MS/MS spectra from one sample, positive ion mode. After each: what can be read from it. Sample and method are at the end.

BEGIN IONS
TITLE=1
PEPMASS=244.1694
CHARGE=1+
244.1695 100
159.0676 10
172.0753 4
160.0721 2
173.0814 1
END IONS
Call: Best structure, with high confidence: HHQ, CCCCCCCc1cc(=O)c2ccccc2[nH]1 (C16H21NO, [M+H]+). Likely class: Quinolines and derivatives. (p = 1.00). It comes off at 4.6 min.
Peaks:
159.0676: C10H9NO+•
172.0753: C11H10NO+ loss of C5H12
244.1695: C16H22NO+ (precursor)
Possible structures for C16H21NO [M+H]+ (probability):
100% HHQ, CCCCCCCc1cc(=O)c2ccccc2[nH]1
0% none of these

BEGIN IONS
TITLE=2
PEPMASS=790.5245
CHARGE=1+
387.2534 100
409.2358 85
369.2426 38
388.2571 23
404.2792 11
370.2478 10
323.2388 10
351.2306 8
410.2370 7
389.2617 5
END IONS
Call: Ion formula C48H72NO8+; adduct and structure open. This ion alone may not settle the call. (p = 0.90). It comes off at 4.7 min.
Peaks:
351.2306: C24H31O2+
369.2426: C24H33O3+
387.2534: C24H35O4+
404.2792: C24H38NO4+
409.2358: C26H33O4+

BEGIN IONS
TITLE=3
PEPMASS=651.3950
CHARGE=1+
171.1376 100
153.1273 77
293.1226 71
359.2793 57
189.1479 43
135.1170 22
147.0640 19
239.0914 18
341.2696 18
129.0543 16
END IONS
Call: Likely formula C32H58O13 ([M+H]+, ion C32H59O13+). Likely class: Fatty Acyls. (p = 0.99). It comes off at 5.9 min.
Peaks:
129.0543: C6H9O3+
135.1170: C10H15+
147.0640: C6H11O4+
153.1273: C10H17O+
171.1376: C10H19O2+
189.1479: C10H21O3+
239.0914: C12H15O5+
293.1226: C12H21O8+
359.2793: C20H39O5+
Possible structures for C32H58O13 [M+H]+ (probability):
49% Rha-Rha-C10-C10, CCCCCCCC(CC(=O)O)OC(=O)CC(CCCCCCC)OC1OC(C)C(O)C(O)C1OC1OC(C)C(O)C(O)C1O
8% CCCCCCCC(CC(=O)O)OC(=O)CC(CCCCCCC)OC1OC(C)C(O)C(OC2OC(C)C(O)C(O)C2O)C1O
43% none of these

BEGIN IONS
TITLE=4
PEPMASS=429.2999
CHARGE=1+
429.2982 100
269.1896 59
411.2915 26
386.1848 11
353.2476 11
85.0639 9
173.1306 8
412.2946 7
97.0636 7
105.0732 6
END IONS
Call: Ion formula C27H41O4+; adduct and structure open. (p = 0.94). It comes off at 6.0 min.
Peaks:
85.0639: C5H9O+
97.0636: C6H9O+
269.1896: C19H25O+ loss of C8H16O3
353.2476: C24H33O2+ loss of C3H8O2
429.2982: C27H41O4+ (precursor)

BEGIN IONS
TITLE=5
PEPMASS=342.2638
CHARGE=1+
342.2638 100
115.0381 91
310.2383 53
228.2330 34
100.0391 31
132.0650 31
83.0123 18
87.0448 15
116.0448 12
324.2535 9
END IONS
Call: Ion formula C19H36NO4+; adduct and structure open. (p = 0.93). It comes off at 6.4 min.
Peaks:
83.0123: C4H3O2+
87.0448: C4H7O2+
100.0391: C4H6NO2+
115.0381: C5H7O3+
132.0650: C5H10NO3+
324.2535: C19H34NO3+ loss of H2O
342.2638: C19H36NO4+ (precursor)

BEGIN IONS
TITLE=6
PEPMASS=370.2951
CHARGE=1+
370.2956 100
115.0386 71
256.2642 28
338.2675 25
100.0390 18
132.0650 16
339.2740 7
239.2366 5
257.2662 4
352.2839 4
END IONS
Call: Ion formula C21H40NO4+; adduct and structure open. (p = 1.00). It comes off at 7.0 min.
Peaks:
100.0390: C4H6NO2+
115.0386: C5H7O3+
132.0650: C5H10NO3+
239.2366: C16H31O+ loss of C5H9NO3
338.2675: C20H36NO3+ loss of CH4O
352.2839: C21H38NO3+ loss of H2O
370.2956: C21H40NO4+ (precursor)

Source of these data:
Organism or sample type: Homo sapiens
Acquired on: maXis
Study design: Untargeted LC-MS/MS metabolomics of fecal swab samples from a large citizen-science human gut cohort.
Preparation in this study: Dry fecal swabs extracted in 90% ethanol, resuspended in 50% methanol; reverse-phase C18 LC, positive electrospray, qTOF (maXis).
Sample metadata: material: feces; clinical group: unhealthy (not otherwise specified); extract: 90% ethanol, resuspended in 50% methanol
Data set: AmericanGut3K dataset
Tags: Fecal
Accession: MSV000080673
